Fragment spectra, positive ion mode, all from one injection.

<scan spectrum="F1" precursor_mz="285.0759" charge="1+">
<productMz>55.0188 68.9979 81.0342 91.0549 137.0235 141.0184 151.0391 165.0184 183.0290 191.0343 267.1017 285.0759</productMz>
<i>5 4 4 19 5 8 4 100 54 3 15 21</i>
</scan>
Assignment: The ion is C16H13O5+. Confidence 1.00. Energy setting: 27.5.
Peak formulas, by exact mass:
- 55.0188 C3H3O+
- 91.0549 C7H7+
- 137.0235 C7H5O3+
- 141.0184 C6H5O4+
- 151.0391 C8H7O3+
- 165.0184 C8H5O4+
- 183.0290 C8H7O5+
- 285.0759 C16H13O5+ precursor

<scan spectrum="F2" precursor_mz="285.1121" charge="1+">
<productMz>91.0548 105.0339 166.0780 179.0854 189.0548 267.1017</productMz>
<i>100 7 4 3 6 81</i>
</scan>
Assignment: Likely formula C17H16O4 ([M+H]+, ion C17H17O4+). Confidence 0.95. Energy setting: 27.5.
Peak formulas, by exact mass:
- 91.0548 C7H7+
- 105.0339 C7H5O+
- 189.0548 C11H9O3+ (loss of C6H8O)
- 267.1017 C17H15O3+ (loss of H2O)

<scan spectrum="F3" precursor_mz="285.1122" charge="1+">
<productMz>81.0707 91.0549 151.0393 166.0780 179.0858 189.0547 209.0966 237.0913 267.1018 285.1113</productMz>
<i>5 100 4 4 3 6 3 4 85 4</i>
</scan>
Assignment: Likely formula C17H16O4 ([M+H]+, ion C17H17O4+). Confidence 0.95. Energy setting: 27.5.
Peak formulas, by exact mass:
- 81.0707 C6H9+
- 91.0549 C7H7+
- 151.0393 C8H7O3+
- 189.0547 C11H9O3+ (loss of C6H8O)
- 267.1018 C17H15O3+ (loss of H2O)
- 285.1113 C17H17O4+ precursor

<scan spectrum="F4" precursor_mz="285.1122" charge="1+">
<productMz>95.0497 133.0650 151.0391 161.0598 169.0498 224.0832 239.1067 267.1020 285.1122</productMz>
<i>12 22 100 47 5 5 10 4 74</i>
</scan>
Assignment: Likely formula C17H16O4 ([M+H]+, ion C17H17O4+). Confidence 0.94. Energy setting: 27.5.
Possible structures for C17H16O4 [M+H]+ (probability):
- Isoliquiritigenin 4,4'-dimethyl ether, COc1ccc(C=CC(=O)c2ccc(OC)cc2O)cc1: 7%
- COc1ccc(C2CC(=O)c3ccc(OC)cc3O2)cc1: 4%
- something else: 89%
Peak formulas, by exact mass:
- 95.0497 C6H7O+
- 133.0650 C9H9O+
- 151.0391 C8H7O3+
- 161.0598 C10H9O2+
- 169.0498 C8H9O4+
- 239.1067 C16H15O2+ (loss of CH2O2)
- 267.1020 C17H15O3+ (loss of H2O)
- 285.1122 C17H17O4+ precursor

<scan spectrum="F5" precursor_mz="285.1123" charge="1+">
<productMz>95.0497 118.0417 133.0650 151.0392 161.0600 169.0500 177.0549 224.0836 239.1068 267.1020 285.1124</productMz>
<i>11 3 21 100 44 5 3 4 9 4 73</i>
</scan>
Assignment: Likely formula C17H16O4 ([M+H]+, ion C17H17O4+). Confidence 0.94. Energy setting: 27.5.
Possible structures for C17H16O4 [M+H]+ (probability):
- Isoliquiritigenin 4,4'-dimethyl ether, COc1ccc(C=CC(=O)c2ccc(OC)cc2O)cc1: 7%
- COc1ccc(C2CC(=O)c3ccc(OC)cc3O2)cc1: 4%
- something else: 89%
Peak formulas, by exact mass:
- 95.0497 C6H7O+
- 133.0650 C9H9O+
- 151.0392 C8H7O3+
- 161.0600 C10H9O2+
- 169.0500 C8H9O4+
- 239.1068 C16H15O2+ (loss of CH2O2)
- 285.1124 C17H17O4+ precursor

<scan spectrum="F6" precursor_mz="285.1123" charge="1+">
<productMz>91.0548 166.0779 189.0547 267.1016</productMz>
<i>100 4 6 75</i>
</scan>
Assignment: Likely formula C17H16O4 ([M+H]+, ion C17H17O4+). Confidence 0.96. Energy setting: 27.5.
Peak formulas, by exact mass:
- 91.0548 C7H7+
- 189.0547 C11H9O3+ (loss of C6H8O)
- 267.1016 C17H15O3+ (loss of H2O)

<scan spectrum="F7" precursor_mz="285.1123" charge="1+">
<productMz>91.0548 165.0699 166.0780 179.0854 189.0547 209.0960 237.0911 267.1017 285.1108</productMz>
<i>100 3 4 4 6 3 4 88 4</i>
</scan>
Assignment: Likely formula C17H16O4 ([M+H]+, ion C17H17O4+). Confidence 0.96. Energy setting: 27.5.
Peak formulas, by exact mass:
- 91.0548 C7H7+
- 189.0547 C11H9O3+ (loss of C6H8O)
- 267.1017 C17H15O3+ (loss of H2O)
- 285.1108 C17H17O4+ precursor

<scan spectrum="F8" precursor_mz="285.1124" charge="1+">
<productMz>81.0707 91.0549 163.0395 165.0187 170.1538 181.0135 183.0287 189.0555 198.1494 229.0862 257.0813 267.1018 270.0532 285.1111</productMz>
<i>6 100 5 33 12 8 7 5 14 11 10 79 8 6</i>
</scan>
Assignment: The ion is C17H17O4+. Confidence 0.99. Energy setting: 27.5.
Peak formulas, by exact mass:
- 81.0707 C6H9+
- 91.0549 C7H7+
- 163.0395 C9H7O3+
- 165.0187 C8H5O4+
- 189.0555 C11H9O3+ (loss of C6H8O)
- 229.0862 C14H13O3+ (loss of C3H4O)
- 257.0813 C15H13O4+ (loss of C2H4)
- 267.1018 C17H15O3+ (loss of H2O)
- 285.1111 C17H17O4+ precursor

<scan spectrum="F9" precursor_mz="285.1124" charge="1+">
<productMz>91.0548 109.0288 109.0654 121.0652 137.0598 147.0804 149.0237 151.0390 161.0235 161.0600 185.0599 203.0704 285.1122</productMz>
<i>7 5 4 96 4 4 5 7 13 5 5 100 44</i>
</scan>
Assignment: Likely formula C17H16O4 ([M+H]+, ion C17H17O4+). Confidence 0.84. Energy setting: 27.5.
Peak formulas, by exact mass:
- 91.0548 C7H7+
- 109.0288 C6H5O2+
- 121.0652 C8H9O+
- 149.0237 C8H5O3+
- 151.0390 C8H7O3+
- 161.0235 C9H5O3+
- 161.0600 C10H9O2+
- 185.0599 C12H9O2+
- 203.0704 C12H11O3+ (loss of C5H6O)
- 285.1122 C17H17O4+ precursor

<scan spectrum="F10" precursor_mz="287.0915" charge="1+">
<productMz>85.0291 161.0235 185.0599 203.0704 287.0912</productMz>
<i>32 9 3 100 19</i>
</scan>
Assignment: The ion is C16H15O5+. Confidence 0.92. Energy setting: 27.5.
Peak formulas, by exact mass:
- 85.0291 C4H5O2+
- 161.0235 C9H5O3+
- 203.0704 C12H11O3+ (loss of C4H4O2)
- 287.0912 C16H15O5+ precursor

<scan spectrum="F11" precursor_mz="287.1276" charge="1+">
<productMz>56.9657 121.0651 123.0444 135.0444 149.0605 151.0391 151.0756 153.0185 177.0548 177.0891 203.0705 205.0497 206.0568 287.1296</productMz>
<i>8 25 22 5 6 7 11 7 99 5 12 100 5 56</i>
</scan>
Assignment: The ion is C17H19O4+. Confidence 0.93. Energy setting: 27.5.
Peak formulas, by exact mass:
- 121.0651 C8H9O+
- 123.0444 C7H7O2+
- 135.0444 C8H7O2+
- 149.0605 C9H9O2+
- 151.0391 C8H7O3+
- 151.0756 C9H11O2+
- 153.0185 C7H5O4+
- 177.0548 C10H9O3+
- 203.0705 C12H11O3+ (loss of C5H8O)
- 205.0497 C11H9O4+ (loss of C6H10)
- 287.1296 C17H19O4+ precursor

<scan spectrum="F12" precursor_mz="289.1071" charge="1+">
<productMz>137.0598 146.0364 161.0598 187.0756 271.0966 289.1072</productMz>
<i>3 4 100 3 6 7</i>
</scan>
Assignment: Likely formula C16H16O5 ([M+H]+, ion C16H17O5+). Confidence 0.70. Energy setting: 27.5.
Possible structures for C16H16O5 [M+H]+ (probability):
- 1,11b-Dihydro-11b-hydroxymedicarpin, COc1ccc2c(c1)OC1C2COC2=CC(=O)CCC21O: 15%
- 7,2'-Dihydroxy-4'-methoxyisoflavanol, COc1ccc(C2COc3cc(O)ccc3C2O)c(O)c1: 3%
- something else: 82%
Peak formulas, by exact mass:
- 161.0598 C10H9O2+
- 271.0966 C16H15O4+ (loss of H2O)
- 289.1072 C16H17O5+ precursor

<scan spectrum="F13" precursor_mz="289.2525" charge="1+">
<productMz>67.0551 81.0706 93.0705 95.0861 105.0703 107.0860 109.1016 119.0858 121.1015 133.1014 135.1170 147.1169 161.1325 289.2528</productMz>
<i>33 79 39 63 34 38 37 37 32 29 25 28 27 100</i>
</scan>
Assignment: The ion is C20H33O+. Confidence 1.00. Energy setting: 27.5.
Peak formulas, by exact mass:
- 67.0551 C5H7+
- 81.0706 C6H9+
- 93.0705 C7H9+
- 95.0861 C7H11+
- 105.0703 C8H9+
- 107.0860 C8H11+
- 109.1016 C8H13+
- 119.0858 C9H11+
- 121.1015 C9H13+
- 133.1014 C10H13+
- 135.1170 C10H15+
- 147.1169 C11H15+
- 161.1325 C12H17+
- 289.2528 C20H33O+ precursor

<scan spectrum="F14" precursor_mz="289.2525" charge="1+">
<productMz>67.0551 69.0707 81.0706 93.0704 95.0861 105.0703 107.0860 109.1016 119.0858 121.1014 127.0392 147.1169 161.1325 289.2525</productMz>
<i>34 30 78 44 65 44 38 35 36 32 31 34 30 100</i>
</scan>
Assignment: The ion is C20H33O+. Confidence 1.00. Energy setting: 27.5.
Peak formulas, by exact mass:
- 67.0551 C5H7+
- 69.0707 C5H9+
- 81.0706 C6H9+
- 93.0704 C7H9+
- 95.0861 C7H11+
- 105.0703 C8H9+
- 107.0860 C8H11+
- 109.1016 C8H13+
- 119.0858 C9H11+
- 121.1014 C9H13+
- 147.1169 C11H15+
- 161.1325 C12H17+
- 289.2525 C20H33O+ precursor

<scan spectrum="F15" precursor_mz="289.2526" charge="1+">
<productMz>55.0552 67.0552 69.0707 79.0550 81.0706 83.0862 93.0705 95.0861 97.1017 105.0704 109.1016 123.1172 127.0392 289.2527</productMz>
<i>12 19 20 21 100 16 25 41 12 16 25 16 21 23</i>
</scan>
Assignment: The ion is C20H33O+. Confidence 1.00. Energy setting: 27.5.
Peak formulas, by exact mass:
- 55.0552 C4H7+
- 67.0552 C5H7+
- 69.0707 C5H9+
- 79.0550 C6H7+
- 81.0706 C6H9+
- 83.0862 C6H11+
- 93.0705 C7H9+
- 95.0861 C7H11+
- 97.1017 C7H13+
- 105.0704 C8H9+
- 109.1016 C8H13+
- 123.1172 C9H15+
- 289.2527 C20H33O+ precursor

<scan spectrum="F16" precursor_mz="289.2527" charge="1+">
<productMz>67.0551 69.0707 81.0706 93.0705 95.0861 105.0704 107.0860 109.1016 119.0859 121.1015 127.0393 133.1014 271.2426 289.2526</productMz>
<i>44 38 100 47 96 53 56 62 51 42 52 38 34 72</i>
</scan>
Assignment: The ion is C20H33O+. Confidence 1.00. Energy setting: 27.5.
Peak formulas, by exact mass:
- 67.0551 C5H7+
- 69.0707 C5H9+
- 81.0706 C6H9+
- 93.0705 C7H9+
- 95.0861 C7H11+
- 105.0704 C8H9+
- 107.0860 C8H11+
- 109.1016 C8H13+
- 119.0859 C9H11+
- 121.1015 C9H13+
- 133.1014 C10H13+
- 271.2426 C20H31+ (loss of H2O)
- 289.2526 C20H33O+ precursor

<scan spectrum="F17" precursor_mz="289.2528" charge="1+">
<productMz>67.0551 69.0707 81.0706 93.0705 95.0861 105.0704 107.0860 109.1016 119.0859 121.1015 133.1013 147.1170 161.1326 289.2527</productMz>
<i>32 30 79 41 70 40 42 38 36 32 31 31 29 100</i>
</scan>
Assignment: The ion is C20H33O+. Likely class: Prenol lipids. Confidence 1.00. Energy setting: 27.5.
Peak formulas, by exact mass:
- 67.0551 C5H7+
- 69.0707 C5H9+
- 81.0706 C6H9+
- 93.0705 C7H9+
- 95.0861 C7H11+
- 105.0704 C8H9+
- 107.0860 C8H11+
- 109.1016 C8H13+
- 119.0859 C9H11+
- 121.1015 C9H13+
- 133.1013 C10H13+
- 147.1170 C11H15+
- 161.1326 C12H17+
- 289.2527 C20H33O+ precursor

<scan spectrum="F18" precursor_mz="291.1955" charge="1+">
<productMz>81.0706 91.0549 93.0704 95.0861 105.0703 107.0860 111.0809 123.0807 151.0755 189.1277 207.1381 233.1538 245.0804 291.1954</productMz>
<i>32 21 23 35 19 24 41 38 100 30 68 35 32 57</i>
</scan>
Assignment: The ion is C18H27O3+. Confidence 0.99. Energy setting: 27.5.
Peak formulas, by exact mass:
- 81.0706 C6H9+
- 91.0549 C7H7+
- 93.0704 C7H9+
- 95.0861 C7H11+
- 105.0703 C8H9+
- 107.0860 C8H11+
- 111.0809 C7H11O+
- 123.0807 C8H11O+
- 151.0755 C9H11O2+
- 189.1277 C13H17O+
- 207.1381 C13H19O2+ (loss of C5H8O)
- 233.1538 C15H21O2+ (loss of C3H6O)
- 291.1954 C18H27O3+ precursor

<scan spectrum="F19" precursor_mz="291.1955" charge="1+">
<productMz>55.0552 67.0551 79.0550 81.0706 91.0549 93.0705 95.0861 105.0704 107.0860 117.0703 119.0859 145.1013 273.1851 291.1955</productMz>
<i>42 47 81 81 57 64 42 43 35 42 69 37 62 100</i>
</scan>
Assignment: The ion is C18H27O3+. Confidence 1.00. Energy setting: 27.5.
Peak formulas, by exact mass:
- 55.0552 C4H7+
- 67.0551 C5H7+
- 79.0550 C6H7+
- 81.0706 C6H9+
- 91.0549 C7H7+
- 93.0705 C7H9+
- 95.0861 C7H11+
- 105.0704 C8H9+
- 107.0860 C8H11+
- 117.0703 C9H9+
- 119.0859 C9H11+
- 145.1013 C11H13+
- 273.1851 C18H25O2+ (loss of H2O)
- 291.1955 C18H27O3+ precursor

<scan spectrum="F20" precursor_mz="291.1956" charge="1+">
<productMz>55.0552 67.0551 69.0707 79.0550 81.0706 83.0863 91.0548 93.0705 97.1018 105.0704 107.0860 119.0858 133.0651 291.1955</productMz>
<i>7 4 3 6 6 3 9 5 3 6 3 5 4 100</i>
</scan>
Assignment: The ion is C18H27O3+. Confidence 1.00. Energy setting: 27.5.
Peak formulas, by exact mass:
- 55.0552 C4H7+
- 67.0551 C5H7+
- 69.0707 C5H9+
- 79.0550 C6H7+
- 81.0706 C6H9+
- 83.0863 C6H11+
- 91.0548 C7H7+
- 93.0705 C7H9+
- 97.1018 C7H13+
- 105.0704 C8H9+
- 107.0860 C8H11+
- 119.0858 C9H11+
- 133.0651 C9H9O+
- 291.1955 C18H27O3+ precursor

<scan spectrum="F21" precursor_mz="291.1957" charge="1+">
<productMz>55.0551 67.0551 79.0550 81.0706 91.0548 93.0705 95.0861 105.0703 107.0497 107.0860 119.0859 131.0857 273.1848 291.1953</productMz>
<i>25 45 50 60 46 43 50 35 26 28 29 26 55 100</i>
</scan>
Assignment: The ion is C18H27O3+. Confidence 1.00. Energy setting: 27.5.
Peak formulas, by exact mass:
- 55.0551 C4H7+
- 67.0551 C5H7+
- 79.0550 C6H7+
- 81.0706 C6H9+
- 91.0548 C7H7+
- 93.0705 C7H9+
- 95.0861 C7H11+
- 105.0703 C8H9+
- 107.0497 C7H7O+
- 107.0860 C8H11+
- 119.0859 C9H11+
- 131.0857 C10H11+
- 273.1848 C18H25O2+ (loss of H2O)
- 291.1953 C18H27O3+ precursor

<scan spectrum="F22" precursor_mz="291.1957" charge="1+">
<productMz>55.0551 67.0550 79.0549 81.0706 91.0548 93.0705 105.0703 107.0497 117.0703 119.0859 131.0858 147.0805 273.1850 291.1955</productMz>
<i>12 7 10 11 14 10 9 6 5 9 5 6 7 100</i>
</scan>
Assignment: The ion is C18H27O3+. Confidence 1.00. Energy setting: 27.5.
Peak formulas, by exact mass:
- 55.0551 C4H7+
- 67.0550 C5H7+
- 79.0549 C6H7+
- 81.0706 C6H9+
- 91.0548 C7H7+
- 93.0705 C7H9+
- 105.0703 C8H9+
- 107.0497 C7H7O+
- 117.0703 C9H9+
- 119.0859 C9H11+
- 131.0858 C10H11+
- 147.0805 C10H11O+
- 273.1850 C18H25O2+ (loss of H2O)
- 291.1955 C18H27O3+ precursor

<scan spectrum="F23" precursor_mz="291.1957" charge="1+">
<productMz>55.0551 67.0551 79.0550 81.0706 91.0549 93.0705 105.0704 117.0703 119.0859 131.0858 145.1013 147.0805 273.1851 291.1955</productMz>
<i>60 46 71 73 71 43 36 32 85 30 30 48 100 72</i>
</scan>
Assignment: The ion is C18H27O3+. Confidence 1.00. Energy setting: 27.5.
Peak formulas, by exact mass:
- 55.0551 C4H7+
- 67.0551 C5H7+
- 79.0550 C6H7+
- 81.0706 C6H9+
- 91.0549 C7H7+
- 93.0705 C7H9+
- 105.0704 C8H9+
- 117.0703 C9H9+
- 119.0859 C9H11+
- 131.0858 C10H11+
- 145.1013 C11H13+
- 147.0805 C10H11O+
- 273.1851 C18H25O2+ (loss of H2O)
- 291.1955 C18H27O3+ precursor

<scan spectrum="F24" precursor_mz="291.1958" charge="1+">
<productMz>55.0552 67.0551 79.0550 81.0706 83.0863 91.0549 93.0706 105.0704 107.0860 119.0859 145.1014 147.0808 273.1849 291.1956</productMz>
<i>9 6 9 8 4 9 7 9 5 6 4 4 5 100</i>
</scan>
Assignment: The ion is C18H27O3+. Confidence 1.00. Energy setting: 27.5.
Peak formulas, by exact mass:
- 55.0552 C4H7+
- 67.0551 C5H7+
- 79.0550 C6H7+
- 81.0706 C6H9+
- 83.0863 C6H11+
- 91.0549 C7H7+
- 93.0706 C7H9+
- 105.0704 C8H9+
- 107.0860 C8H11+
- 119.0859 C9H11+
- 145.1014 C11H13+
- 147.0808 C10H11O+
- 273.1849 C18H25O2+ (loss of H2O)
- 291.1956 C18H27O3+ precursor

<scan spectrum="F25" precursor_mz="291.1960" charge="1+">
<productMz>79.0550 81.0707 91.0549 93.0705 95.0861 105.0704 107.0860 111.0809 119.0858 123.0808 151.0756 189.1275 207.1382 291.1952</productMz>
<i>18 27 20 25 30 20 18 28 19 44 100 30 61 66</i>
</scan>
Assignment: The ion is C18H27O3+. Confidence 0.99. Energy setting: 27.5.
Peak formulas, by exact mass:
- 79.0550 C6H7+
- 81.0707 C6H9+
- 91.0549 C7H7+
- 93.0705 C7H9+
- 95.0861 C7H11+
- 105.0704 C8H9+
- 107.0860 C8H11+
- 111.0809 C7H11O+
- 119.0858 C9H11+
- 123.0808 C8H11O+
- 151.0756 C9H11O2+
- 189.1275 C13H17O+
- 207.1382 C13H19O2+ (loss of C5H8O)
- 291.1952 C18H27O3+ precursor

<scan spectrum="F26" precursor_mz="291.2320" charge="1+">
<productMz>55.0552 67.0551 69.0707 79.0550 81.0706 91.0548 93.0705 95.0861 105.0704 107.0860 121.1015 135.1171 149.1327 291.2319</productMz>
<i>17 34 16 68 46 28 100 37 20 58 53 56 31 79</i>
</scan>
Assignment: The ion is C19H31O2+. Likely class: Fatty Acyls. Confidence 1.00. Energy setting: 27.5.
Peak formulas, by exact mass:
- 55.0552 C4H7+
- 67.0551 C5H7+
- 69.0707 C5H9+
- 79.0550 C6H7+
- 81.0706 C6H9+
- 91.0548 C7H7+
- 93.0705 C7H9+
- 95.0861 C7H11+
- 105.0704 C8H9+
- 107.0860 C8H11+
- 121.1015 C9H13+
- 135.1171 C10H15+
- 149.1327 C11H17+
- 291.2319 C19H31O2+ precursor

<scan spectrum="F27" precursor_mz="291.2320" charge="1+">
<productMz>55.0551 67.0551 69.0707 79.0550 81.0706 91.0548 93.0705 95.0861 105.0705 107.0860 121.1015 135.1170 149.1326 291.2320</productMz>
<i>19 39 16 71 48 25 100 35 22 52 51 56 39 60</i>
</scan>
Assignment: The ion is C19H31O2+. Likely class: Fatty Acyls. Confidence 1.00. Energy setting: 27.5.
Peak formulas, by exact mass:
- 55.0551 C4H7+
- 67.0551 C5H7+
- 69.0707 C5H9+
- 79.0550 C6H7+
- 81.0706 C6H9+
- 91.0548 C7H7+
- 93.0705 C7H9+
- 95.0861 C7H11+
- 105.0705 C8H9+
- 107.0860 C8H11+
- 121.1015 C9H13+
- 135.1170 C10H15+
- 149.1326 C11H17+
- 291.2320 C19H31O2+ precursor

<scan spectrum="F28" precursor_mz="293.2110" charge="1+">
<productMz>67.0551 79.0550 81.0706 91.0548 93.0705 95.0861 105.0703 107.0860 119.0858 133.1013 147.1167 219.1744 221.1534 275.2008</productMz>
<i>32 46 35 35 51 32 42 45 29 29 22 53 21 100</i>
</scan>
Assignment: The ion is C18H29O3+. Confidence 1.00. Energy setting: 27.5.
Peak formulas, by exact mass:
- 67.0551 C5H7+
- 79.0550 C6H7+
- 81.0706 C6H9+
- 91.0548 C7H7+
- 93.0705 C7H9+
- 95.0861 C7H11+
- 105.0703 C8H9+
- 107.0860 C8H11+
- 119.0858 C9H11+
- 133.1013 C10H13+
- 147.1167 C11H15+
- 219.1744 C15H23O+ (loss of C3H6O2)
- 221.1534 C14H21O2+ (loss of C4H8O)
- 275.2008 C18H27O2+ (loss of H2O)

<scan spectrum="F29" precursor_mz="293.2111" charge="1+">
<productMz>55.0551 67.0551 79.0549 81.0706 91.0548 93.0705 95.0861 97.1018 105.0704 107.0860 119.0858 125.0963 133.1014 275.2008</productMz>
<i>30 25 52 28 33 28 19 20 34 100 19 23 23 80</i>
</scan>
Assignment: The ion is C18H29O3+. Likely class: Fatty Acyls. Confidence 1.00. Energy setting: 27.5.
Peak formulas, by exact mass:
- 55.0551 C4H7+
- 67.0551 C5H7+
- 79.0549 C6H7+
- 81.0706 C6H9+
- 91.0548 C7H7+
- 93.0705 C7H9+
- 95.0861 C7H11+
- 97.1018 C7H13+
- 105.0704 C8H9+
- 107.0860 C8H11+
- 119.0858 C9H11+
- 125.0963 C8H13O+
- 133.1014 C10H13+
- 275.2008 C18H27O2+ (loss of H2O)

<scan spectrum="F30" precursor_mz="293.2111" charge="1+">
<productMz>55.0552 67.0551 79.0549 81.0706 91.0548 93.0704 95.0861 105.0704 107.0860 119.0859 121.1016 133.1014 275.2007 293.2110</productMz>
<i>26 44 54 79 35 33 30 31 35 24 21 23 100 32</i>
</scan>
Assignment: The ion is C18H29O3+. Likely class: Fatty Acyls. Confidence 1.00. Energy setting: 27.5.
Peak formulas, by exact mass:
- 55.0552 C4H7+
- 67.0551 C5H7+
- 79.0549 C6H7+
- 81.0706 C6H9+
- 91.0548 C7H7+
- 93.0704 C7H9+
- 95.0861 C7H11+
- 105.0704 C8H9+
- 107.0860 C8H11+
- 119.0859 C9H11+
- 121.1016 C9H13+
- 133.1014 C10H13+
- 275.2007 C18H27O2+ (loss of H2O)
- 293.2110 C18H29O3+ precursor

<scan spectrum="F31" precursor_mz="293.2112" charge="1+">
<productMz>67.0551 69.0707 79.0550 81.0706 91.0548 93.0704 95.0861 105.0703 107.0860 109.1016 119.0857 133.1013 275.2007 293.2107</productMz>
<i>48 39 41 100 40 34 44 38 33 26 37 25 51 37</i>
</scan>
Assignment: The ion is C18H29O3+. Likely class: Fatty Acyls. Confidence 1.00. Energy setting: 27.5.
Peak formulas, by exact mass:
- 67.0551 C5H7+
- 69.0707 C5H9+
- 79.0550 C6H7+
- 81.0706 C6H9+
- 91.0548 C7H7+
- 93.0704 C7H9+
- 95.0861 C7H11+
- 105.0703 C8H9+
- 107.0860 C8H11+
- 109.1016 C8H13+
- 119.0857 C9H11+
- 133.1013 C10H13+
- 275.2007 C18H27O2+ (loss of H2O)
- 293.2107 C18H29O3+ precursor

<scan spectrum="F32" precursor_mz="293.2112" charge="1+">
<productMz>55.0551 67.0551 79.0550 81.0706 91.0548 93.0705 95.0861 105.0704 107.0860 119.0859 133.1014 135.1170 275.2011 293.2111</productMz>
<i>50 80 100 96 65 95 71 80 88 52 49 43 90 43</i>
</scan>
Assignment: The ion is C18H29O3+. Confidence 1.00. Energy setting: 27.5.
Peak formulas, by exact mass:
- 55.0551 C4H7+
- 67.0551 C5H7+
- 79.0550 C6H7+
- 81.0706 C6H9+
- 91.0548 C7H7+
- 93.0705 C7H9+
- 95.0861 C7H11+
- 105.0704 C8H9+
- 107.0860 C8H11+
- 119.0859 C9H11+
- 133.1014 C10H13+
- 135.1170 C10H15+
- 275.2011 C18H27O2+ (loss of H2O)
- 293.2111 C18H29O3+ precursor

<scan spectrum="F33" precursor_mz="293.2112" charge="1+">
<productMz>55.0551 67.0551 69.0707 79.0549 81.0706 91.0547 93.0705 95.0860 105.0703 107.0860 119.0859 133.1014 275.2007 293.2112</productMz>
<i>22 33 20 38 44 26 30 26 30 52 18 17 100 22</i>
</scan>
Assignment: The ion is C18H29O3+. Likely class: Fatty Acyls. Confidence 1.00. Energy setting: 27.5.
Peak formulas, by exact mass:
- 55.0551 C4H7+
- 67.0551 C5H7+
- 69.0707 C5H9+
- 79.0549 C6H7+
- 81.0706 C6H9+
- 91.0547 C7H7+
- 93.0705 C7H9+
- 95.0860 C7H11+
- 105.0703 C8H9+
- 107.0860 C8H11+
- 119.0859 C9H11+
- 133.1014 C10H13+
- 275.2007 C18H27O2+ (loss of H2O)
- 293.2112 C18H29O3+ precursor

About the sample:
Organism listed for the study: Amorpha fruticosa
MS platform: Q Exactive
Study: Reference metabolome of Amorpha fruticosa, several tissues, redundant spectra removed
